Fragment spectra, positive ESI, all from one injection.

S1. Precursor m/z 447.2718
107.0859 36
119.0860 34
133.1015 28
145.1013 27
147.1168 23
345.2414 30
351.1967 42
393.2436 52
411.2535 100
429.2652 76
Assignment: The ion is C26H39O6+. Retention 3.1 min.
Peak formulas, by exact mass: 107.0859 = C8H11+; 119.0860 = C9H11+; 145.1013 = C11H13+; 147.1168 = C11H15+; 351.1967 = C23H27O3+ (C3H12O3 lost); 393.2436 = C26H33O3+ (3 H2O lost); 411.2535 = C26H35O4+ (2 H2O lost); 429.2652 = C26H37O5+ (H2O lost)

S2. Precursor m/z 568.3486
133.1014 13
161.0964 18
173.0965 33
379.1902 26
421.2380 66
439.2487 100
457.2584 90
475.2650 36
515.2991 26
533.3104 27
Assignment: The ion is C30H50NO9+. Likely class: Steroids and steroid derivatives. Retention 2.7 min.
Peak formulas, by exact mass: 161.0964 = C11H13O+; 173.0965 = C12H13O+; 421.2380 = C27H33O4+ (C3H17NO5 lost); 439.2487 = C27H35O5+ (C3H15NO4 lost); 457.2584 = C27H37O6+ (C3H13NO3 lost); 533.3104 = C30H45O8+ (H2O + NH3 lost)

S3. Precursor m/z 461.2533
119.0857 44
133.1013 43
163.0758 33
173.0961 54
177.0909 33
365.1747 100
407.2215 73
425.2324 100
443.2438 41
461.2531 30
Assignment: The ion is C26H37O7+. Retention 2.6 min.
Peak formulas, by exact mass: 119.0857 = C9H11+; 163.0758 = C10H11O2+; 173.0961 = C12H13O+; 177.0909 = C11H13O2+; 365.1747 = C23H25O4+ (C3H12O3 lost); 407.2215 = C26H31O4+ (3 H2O lost); 425.2324 = C26H33O5+ (2 H2O lost); 443.2438 = C26H35O6+ (H2O lost); 461.2531 = C26H37O7+ precursor

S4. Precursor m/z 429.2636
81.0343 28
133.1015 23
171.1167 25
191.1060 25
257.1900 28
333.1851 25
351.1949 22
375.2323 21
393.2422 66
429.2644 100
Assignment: The ion is C26H37O5+. Possibly an in-source product of S1. Retention 3.0 min.
Peak formulas, by exact mass: 81.0343 = C5H5O+; 171.1167 = C13H15+; 257.1900 = C18H25O+ (C8H12O4 lost); 333.1851 = C23H25O2+ (C3H12O3 lost); 375.2323 = C26H31O2+ (3 H2O lost); 393.2422 = C26H33O3+ (2 H2O lost); 429.2644 = C26H37O5+ precursor

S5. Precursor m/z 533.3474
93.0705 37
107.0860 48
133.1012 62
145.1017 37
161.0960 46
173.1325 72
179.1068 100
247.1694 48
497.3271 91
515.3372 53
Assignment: The ion is C31H49O7+. Retention 3.0 min.
Peak formulas, by exact mass: 93.0705 = C7H9+; 107.0860 = C8H11+; 145.1017 = C11H13+; 161.0960 = C11H13O+; 173.1325 = C13H17+; 179.1068 = C11H15O2+; 247.1694 = C16H23O2+; 497.3271 = C31H45O5+ (2 H2O lost); 515.3372 = C31H47O6+ (H2O lost)

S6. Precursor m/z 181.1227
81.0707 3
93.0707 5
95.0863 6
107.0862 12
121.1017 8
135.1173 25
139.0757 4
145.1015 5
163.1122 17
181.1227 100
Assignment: C11H16O2, seen as [M+H]+. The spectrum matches Dihydroactinidiolide, CC1(C)CCCC2(C)OC(=O)C=C12 (MSI level 2). (Organoheterocyclic compounds > Benzofurans). Retention 2.8 min.
Peak formulas, by exact mass: 81.0707 = C6H9+ (C5H8O2 lost); 93.0707 = C7H9+ (C4H8O2 lost); 95.0863 = C7H11+ (C4H6O2 lost); 107.0862 = C8H11+ (C3H6O2 lost); 121.1017 = C9H13+ (C2H4O2 lost); 135.1173 = C10H15+ (CH2O2 lost); 139.0757 = C8H11O2+ (C3H6 lost); 145.1015 = C11H13+ (2 H2O lost); 163.1122 = C11H15O+ (H2O lost); 181.1227 = C11H17O2+ precursor

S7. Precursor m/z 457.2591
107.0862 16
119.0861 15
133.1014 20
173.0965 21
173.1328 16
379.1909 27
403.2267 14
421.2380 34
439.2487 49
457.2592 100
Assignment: The ion is C27H37O6+. Retention 2.5 min.
Peak formulas, by exact mass: 107.0862 = C8H11+; 119.0861 = C9H11+; 173.0965 = C12H13O+; 173.1328 = C13H17+; 379.1909 = C24H27O4+ (C3H10O2 lost); 403.2267 = C27H31O3+ (3 H2O lost); 421.2380 = C27H33O4+ (2 H2O lost); 439.2487 = C27H35O5+ (H2O lost); 457.2592 = C27H37O6+ precursor

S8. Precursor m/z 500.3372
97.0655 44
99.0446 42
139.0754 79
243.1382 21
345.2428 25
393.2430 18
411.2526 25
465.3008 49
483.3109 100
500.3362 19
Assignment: The ion is C30H46NO5+. Retention 3.2 min.
Peak formulas, by exact mass: 97.0655 = C6H9O+; 99.0446 = C5H7O2+; 139.0754 = C8H11O2+; 243.1382 = C16H19O2+; 345.2428 = C22H33O3+ (C8H13NO2 lost); 411.2526 = C26H35O4+ (C4H11NO lost); 465.3008 = C30H41O4+ (H2O + NH3 lost); 483.3109 = C30H43O5+ (NH3 lost); 500.3362 = C30H46NO5+ precursor

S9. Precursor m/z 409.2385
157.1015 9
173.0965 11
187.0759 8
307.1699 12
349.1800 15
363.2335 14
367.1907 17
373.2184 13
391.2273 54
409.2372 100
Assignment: Ion formula probably C26H33O4+. Retention 2.8 min.
Peak formulas, by exact mass: 157.1015 = C12H13+; 173.0965 = C12H13O+; 187.0759 = C12H11O2+; 307.1699 = C21H23O2+ (C5H10O2 lost); 349.1800 = C23H25O3+ (C3H8O lost); 363.2335 = C25H31O2+ (CH2O2 lost); 367.1907 = C23H27O4+ (C3H6 lost); 373.2184 = C26H29O2+ (2 H2O lost); 391.2273 = C26H31O3+ (H2O lost); 409.2372 = C26H33O4+ precursor

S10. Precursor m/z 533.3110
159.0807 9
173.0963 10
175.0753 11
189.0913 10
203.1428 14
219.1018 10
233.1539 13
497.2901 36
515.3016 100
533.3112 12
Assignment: The ion is C30H45O8+. Retention 2.5 min.
Peak formulas, by exact mass: 159.0807 = C11H11O+; 173.0963 = C12H13O+; 175.0753 = C11H11O2+; 189.0913 = C12H13O2+; 203.1428 = C14H19O+; 219.1018 = C13H15O3+; 233.1539 = C15H21O2+; 497.2901 = C30H41O6+ (2 H2O lost); 515.3016 = C30H43O7+ (H2O lost); 533.3112 = C30H45O8+ precursor

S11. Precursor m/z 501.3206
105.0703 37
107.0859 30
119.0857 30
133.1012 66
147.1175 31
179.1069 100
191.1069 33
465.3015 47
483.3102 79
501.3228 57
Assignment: The ion is C30H45O6+. Retention 2.8 min.
Peak formulas, by exact mass: 105.0703 = C8H9+; 107.0859 = C8H11+; 119.0857 = C9H11+; 147.1175 = C11H15+; 179.1069 = C11H15O2+; 191.1069 = C12H15O2+; 465.3015 = C30H41O4+ (2 H2O lost); 483.3102 = C30H43O5+ (H2O lost); 501.3228 = C30H45O6+ precursor

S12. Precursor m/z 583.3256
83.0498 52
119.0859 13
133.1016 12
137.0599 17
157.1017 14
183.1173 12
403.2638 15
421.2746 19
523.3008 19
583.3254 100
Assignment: The ion is C34H47O8+. Retention 3.3 min.
Peak formulas, by exact mass: 83.0498 = C5H7O+; 119.0859 = C9H11+; 137.0599 = C8H9O2+; 157.1017 = C12H13+; 183.1173 = C14H15+; 403.2638 = C28H35O2+ (C6H12O6 lost); 421.2746 = C28H37O3+ (C6H10O5 lost); 583.3254 = C34H47O8+ precursor

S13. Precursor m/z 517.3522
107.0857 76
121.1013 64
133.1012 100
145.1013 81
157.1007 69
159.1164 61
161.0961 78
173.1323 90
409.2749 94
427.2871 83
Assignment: The ion is C31H49O6+. Retention 3.0 min.
Peak formulas, by exact mass: 107.0857 = C8H11+; 121.1013 = C9H13+; 145.1013 = C11H13+; 157.1007 = C12H13+; 159.1164 = C12H15+; 161.0961 = C11H13O+; 173.1323 = C13H17+; 427.2871 = C27H39O4+ (C4H10O2 lost)

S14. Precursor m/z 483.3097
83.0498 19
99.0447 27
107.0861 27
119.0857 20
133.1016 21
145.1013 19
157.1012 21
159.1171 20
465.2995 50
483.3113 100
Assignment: The ion is C30H43O5+. Possibly formed in the source. Retention 2.8 min.
Peak formulas, by exact mass: 83.0498 = C5H7O+; 99.0447 = C5H7O2+; 107.0861 = C8H11+; 119.0857 = C9H11+; 145.1013 = C11H13+; 157.1012 = C12H13+; 159.1171 = C12H15+; 465.2995 = C30H41O4+ (H2O lost); 483.3113 = C30H43O5+ precursor

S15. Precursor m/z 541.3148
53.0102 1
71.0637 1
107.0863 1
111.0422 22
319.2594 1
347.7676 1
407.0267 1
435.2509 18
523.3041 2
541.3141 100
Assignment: The ion is C30H46NaO7+. Retention 2.7 min.
Peak formulas, by exact mass: 107.0863 = C8H11+; 111.0422 = C4H8NaO2+; 435.2509 = C26H36NaO4+ (C4H10O3 lost); 523.3041 = C30H44NaO6+ (H2O lost); 541.3141 = C30H46NaO7+ precursor

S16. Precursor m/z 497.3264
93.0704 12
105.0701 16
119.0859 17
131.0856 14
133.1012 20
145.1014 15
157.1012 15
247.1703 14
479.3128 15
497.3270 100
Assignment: The ion is C31H45O5+. Retention 3.2 min.
Peak formulas, by exact mass: 93.0704 = C7H9+; 105.0701 = C8H9+; 119.0859 = C9H11+; 131.0856 = C10H11+; 145.1014 = C11H13+; 157.1012 = C12H13+; 247.1703 = C16H23O2+; 497.3270 = C31H45O5+ precursor

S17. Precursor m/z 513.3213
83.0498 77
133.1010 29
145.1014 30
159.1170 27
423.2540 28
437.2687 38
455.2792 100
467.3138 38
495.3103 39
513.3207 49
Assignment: The ion is C31H45O6+. Retention 3.2 min.
Peak formulas, by exact mass: 83.0498 = C5H7O+; 145.1014 = C11H13+; 159.1170 = C12H15+; 423.2540 = C27H35O4+ (C4H10O2 lost); 437.2687 = C28H37O4+ (C3H8O2 lost); 455.2792 = C28H39O5+ (C3H6O lost); 495.3103 = C31H43O5+ (H2O lost); 513.3207 = C31H45O6+ precursor

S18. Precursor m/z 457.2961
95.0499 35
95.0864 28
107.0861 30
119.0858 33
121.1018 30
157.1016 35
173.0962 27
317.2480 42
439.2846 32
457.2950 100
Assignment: The ion is C28H41O5+. Retention 3.4 min.
Structure candidates, most likely first: Ambruticin, CCC1OC(C(C)=CC(C)C=CC2C(C)C2C=CC2OC(CC(=O)O)CC(O)C2O)CC=C1C as [M+H-H2O]+, p=0.17; COC(=O)C=CC(C)C1CCC2C3C(C=O)C(C=O)C4CC(C=O)CCC4(C)C3CCC12C as [M+H]+, p=0.04; other, p=0.79
Peak formulas, by exact mass: 95.0499 = C6H7O+; 95.0864 = C7H11+; 107.0861 = C8H11+; 119.0858 = C9H11+; 121.1018 = C9H13+; 157.1016 = C12H13+; 173.0962 = C12H13O+; 317.2480 = C21H33O2+ (C7H8O3 lost); 439.2846 = C28H39O4+ (H2O lost); 457.2950 = C28H41O5+ precursor

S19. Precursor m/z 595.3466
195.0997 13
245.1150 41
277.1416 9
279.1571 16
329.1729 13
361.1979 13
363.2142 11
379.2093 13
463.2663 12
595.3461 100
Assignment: Unassigned. Retention 2.6 min.

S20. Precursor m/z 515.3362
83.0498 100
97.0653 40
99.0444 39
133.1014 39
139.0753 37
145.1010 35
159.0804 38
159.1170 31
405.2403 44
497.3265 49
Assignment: The ion is C31H47O6+. Retention 3.4 min.
Peak formulas, by exact mass: 83.0498 = C5H7O+; 97.0653 = C6H9O+; 99.0444 = C5H7O2+; 139.0753 = C8H11O2+; 145.1010 = C11H13+; 159.0804 = C11H11O+; 159.1170 = C12H15+; 497.3265 = C31H45O5+ (H2O lost)

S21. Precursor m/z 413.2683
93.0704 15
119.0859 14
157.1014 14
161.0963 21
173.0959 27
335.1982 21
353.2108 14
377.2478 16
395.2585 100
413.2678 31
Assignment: The ion is C26H37O4+. Retention 2.5 min.
Peak formulas, by exact mass: 93.0704 = C7H9+; 119.0859 = C9H11+; 157.1014 = C12H13+; 161.0963 = C11H13O+; 173.0959 = C12H13O+; 353.2108 = C23H29O3+ (C3H8O lost); 377.2478 = C26H33O2+ (2 H2O lost); 395.2585 = C26H35O3+ (H2O lost); 413.2678 = C26H37O4+ precursor

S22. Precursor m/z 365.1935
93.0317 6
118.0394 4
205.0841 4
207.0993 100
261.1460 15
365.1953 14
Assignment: Likely formula C18H30O6 ([M+Na]+, ion C18H30NaO6+). Retention 3.3 min.
Peak formulas, by exact mass: 93.0317 = C4H6NaO+; 205.0841 = C10H14NaO3+ (C8H16O3 lost); 207.0993 = C10H16NaO3+ (C8H14O3 lost); 261.1460 = C14H22NaO3+ (C4H8O3 lost); 365.1953 = C18H30NaO6+ precursor

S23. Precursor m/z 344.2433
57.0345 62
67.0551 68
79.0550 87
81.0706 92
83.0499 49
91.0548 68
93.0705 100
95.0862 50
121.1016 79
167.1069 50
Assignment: Likely formula C18H30O5 ([M+NH4]+, ion C18H34NO5+). Retention 3.1 min.
Peak formulas, by exact mass: 57.0345 = C3H5O+; 67.0551 = C5H7+; 79.0550 = C6H7+; 81.0706 = C6H9+; 83.0499 = C5H7O+; 91.0548 = C7H7+; 93.0705 = C7H9+; 95.0862 = C7H11+; 121.1016 = C9H13+; 167.1069 = C10H15O2+ (C8H19NO3 lost)

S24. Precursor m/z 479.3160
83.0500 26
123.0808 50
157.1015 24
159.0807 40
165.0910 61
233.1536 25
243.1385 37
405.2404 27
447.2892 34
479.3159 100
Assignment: Ion formula probably C31H43O4+. Retention 3.4 min.
Peak formulas, by exact mass: 83.0500 = C5H7O+; 123.0808 = C8H11O+; 157.1015 = C12H13+; 159.0807 = C11H11O+; 165.0910 = C10H13O2+; 233.1536 = C15H21O2+; 243.1385 = C16H19O2+; 447.2892 = C30H39O3+ (CH4O lost); 479.3159 = C31H43O4+ precursor

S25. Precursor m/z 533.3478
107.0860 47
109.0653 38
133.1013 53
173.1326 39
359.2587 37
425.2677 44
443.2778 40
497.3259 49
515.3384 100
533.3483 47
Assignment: The ion is C31H49O7+. Retention 2.6 min.
Peak formulas, by exact mass: 107.0860 = C8H11+; 109.0653 = C7H9O+; 173.1326 = C13H17+; 359.2587 = C23H35O3+ (C8H14O4 lost); 497.3259 = C31H45O5+ (2 H2O lost); 515.3384 = C31H47O6+ (H2O lost); 533.3483 = C31H49O7+ precursor

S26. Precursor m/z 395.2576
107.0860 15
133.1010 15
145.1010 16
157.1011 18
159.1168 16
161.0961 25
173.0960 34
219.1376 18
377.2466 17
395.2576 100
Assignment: The ion is C26H35O3+. Retention 2.8 min.
Peak formulas, by exact mass: 107.0860 = C8H11+; 145.1010 = C11H13+; 157.1011 = C12H13+; 159.1168 = C12H15+; 161.0961 = C11H13O+; 173.0960 = C12H13O+; 395.2576 = C26H35O3+ precursor

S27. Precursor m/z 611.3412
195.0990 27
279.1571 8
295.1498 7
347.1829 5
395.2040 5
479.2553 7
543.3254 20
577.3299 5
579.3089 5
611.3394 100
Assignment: Not annotated. Retention 2.7 min.

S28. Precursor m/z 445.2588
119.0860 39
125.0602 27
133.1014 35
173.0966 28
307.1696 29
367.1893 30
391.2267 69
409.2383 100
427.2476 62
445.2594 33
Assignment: The ion is C26H37O6+. Retention 2.8 min.
Peak formulas, by exact mass: 119.0860 = C9H11+; 125.0602 = C7H9O2+; 173.0966 = C12H13O+; 391.2267 = C26H31O3+ (3 H2O lost); 409.2383 = C26H33O4+ (2 H2O lost); 427.2476 = C26H35O5+ (H2O lost); 445.2594 = C26H37O6+ precursor

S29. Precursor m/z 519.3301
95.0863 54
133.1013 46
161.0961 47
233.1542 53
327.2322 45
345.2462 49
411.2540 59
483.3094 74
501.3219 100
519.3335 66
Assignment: The ion is C30H47O7+. Retention 3.1 min.
Peak formulas, by exact mass: 95.0863 = C7H11+; 161.0961 = C11H13O+; 233.1542 = C15H21O2+; 327.2322 = C22H31O2+ (C8H16O5 lost); 501.3219 = C30H45O6+ (H2O lost); 519.3335 = C30H47O7+ precursor

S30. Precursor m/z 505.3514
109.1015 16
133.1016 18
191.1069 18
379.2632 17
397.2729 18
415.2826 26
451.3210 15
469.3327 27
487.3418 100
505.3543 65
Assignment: The ion is C30H49O6+. Retention 3.3 min.
Structure candidates for C30H48O6 [M+H]+, most likely first: CC(CC(O)C(O)C(C)(C)O)C1(O)CCC2(C)C1=CC(=O)C1C3(C)CCC(=O)C(C)(C)C3CCC12C, p=0.07; 16-Oxoalisol A, CC(CC(O)C(O)C(C)(C)O)C1=C2CC(O)C3C4(C)CCC(=O)C(C)(C)C4CCC3(C)C2(C)CC1=O, p=0.05; other, p=0.88
Peak formulas, by exact mass: 109.1015 = C8H13+; 191.1069 = C12H15O2+; 451.3210 = C30H43O3+ (3 H2O lost); 469.3327 = C30H45O4+ (2 H2O lost); 487.3418 = C30H47O5+ (H2O lost); 505.3543 = C30H49O6+ precursor

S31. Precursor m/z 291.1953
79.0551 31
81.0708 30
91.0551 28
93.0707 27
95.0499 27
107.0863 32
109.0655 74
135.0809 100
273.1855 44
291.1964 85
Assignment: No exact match. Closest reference: FA 18:3;O2 ([M+H-H2O]+ 293.2111), shifted by -2.0157 (-H2). Ion formula C18H27O3+. The formula is firmer than the structure. Retention 3.4 min.
Peak formulas, by exact mass: 79.0551 = C6H7+; 81.0708 = C6H9+; 91.0551 = C7H7+; 93.0707 = C7H9+ (C11H18O3 lost); 95.0499 = C6H7O+ (C12H20O2 lost); 107.0863 = C8H11+ (C10H16O3 lost); 109.0655 = C7H9O+ (C11H18O2 lost); 135.0809 = C9H11O+ (C9H16O2 lost); 273.1855 = C18H25O2+ (H2O lost); 291.1964 = C18H27O3+ precursor

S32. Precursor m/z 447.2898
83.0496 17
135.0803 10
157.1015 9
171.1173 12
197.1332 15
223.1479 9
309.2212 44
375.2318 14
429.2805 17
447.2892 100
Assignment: Ion formula probably C30H39O3+. Retention 3.2 min.
Peak formulas, by exact mass: 83.0496 = C5H7O+; 135.0803 = C9H11O+; 157.1015 = C12H13+; 171.1173 = C13H15+; 197.1332 = C15H17+; 223.1479 = C17H19+; 309.2212 = C22H29O+ (C8H10O2 lost); 375.2318 = C26H31O2+ (C4H8O lost); 429.2805 = C30H37O2+ (H2O lost); 447.2892 = C30H39O3+ precursor

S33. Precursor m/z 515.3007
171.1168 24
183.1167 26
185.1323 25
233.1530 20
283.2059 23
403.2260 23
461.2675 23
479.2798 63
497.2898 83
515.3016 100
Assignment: The ion is C30H43O7+. Retention 2.5 min.
Peak formulas, by exact mass: 171.1168 = C13H15+; 183.1167 = C14H15+; 185.1323 = C14H17+; 283.2059 = C20H27O+; 479.2798 = C30H39O5+ (2 H2O lost); 497.2898 = C30H41O6+ (H2O lost); 515.3016 = C30H43O7+ precursor

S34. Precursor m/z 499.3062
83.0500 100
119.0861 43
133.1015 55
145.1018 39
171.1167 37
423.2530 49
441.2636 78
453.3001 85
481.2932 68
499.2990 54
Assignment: No annotation. Retention 2.9 min.

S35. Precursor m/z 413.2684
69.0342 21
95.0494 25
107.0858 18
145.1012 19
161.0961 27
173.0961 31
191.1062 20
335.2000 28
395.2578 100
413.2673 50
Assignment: The ion is C26H37O4+. Retention 3.1 min.
Peak formulas, by exact mass: 69.0342 = C4H5O+; 95.0494 = C6H7O+; 107.0858 = C8H11+; 145.1012 = C11H13+; 161.0961 = C11H13O+; 173.0961 = C12H13O+; 395.2578 = C26H35O3+ (H2O lost); 413.2673 = C26H37O4+ precursor

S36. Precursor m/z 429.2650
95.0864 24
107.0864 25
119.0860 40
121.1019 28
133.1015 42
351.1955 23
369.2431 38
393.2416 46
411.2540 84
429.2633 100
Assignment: The ion is C26H37O5+. Retention 2.6 min.
Peak formulas, by exact mass: 95.0864 = C7H11+; 107.0864 = C8H11+; 119.0860 = C9H11+; 121.1019 = C9H13+; 351.1955 = C23H27O3+ (C3H10O2 lost); 369.2431 = C24H33O3+ (C2H4O2 lost); 411.2540 = C26H35O4+ (H2O lost); 429.2633 = C26H37O5+ precursor

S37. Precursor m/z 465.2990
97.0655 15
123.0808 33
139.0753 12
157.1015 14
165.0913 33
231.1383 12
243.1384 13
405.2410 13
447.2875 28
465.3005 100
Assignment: The ion is C30H41O4+. Retention 3.0 min.
Peak formulas, by exact mass: 97.0655 = C6H9O+; 123.0808 = C8H11O+; 139.0753 = C8H11O2+; 157.1015 = C12H13+; 165.0913 = C10H13O2+; 231.1383 = C15H19O2+; 243.1384 = C16H19O2+; 465.3005 = C30H41O4+ precursor

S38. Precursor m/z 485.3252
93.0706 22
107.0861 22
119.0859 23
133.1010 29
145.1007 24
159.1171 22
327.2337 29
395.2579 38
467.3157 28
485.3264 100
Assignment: The ion is C30H45O5+. Retention 2.8 min.
Peak formulas, by exact mass: 93.0706 = C7H9+; 107.0861 = C8H11+; 119.0859 = C9H11+; 145.1007 = C11H13+; 159.1171 = C12H15+; 327.2337 = C22H31O2+ (C8H14O3 lost); 395.2579 = C26H35O3+ (C4H10O2 lost); 467.3157 = C30H43O4+ (H2O lost); 485.3264 = C30H45O5+ precursor

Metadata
Organism: Aglaia simplicifolia
Mass spectrometer: Q Exactive
Preparation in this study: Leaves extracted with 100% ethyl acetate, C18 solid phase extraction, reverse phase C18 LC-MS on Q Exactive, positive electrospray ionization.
Study design: A toy ecometabolomics dataset of leaf extracts from many tropical plant species, each species sampled once or twice. It was built for a workshop on synthesising plant metabolomics with biodiversity and ecology. There is no treatment contrast.
This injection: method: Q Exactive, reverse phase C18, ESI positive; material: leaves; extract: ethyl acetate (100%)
Project: sdiv ecometabolomics toydataset
MassIVE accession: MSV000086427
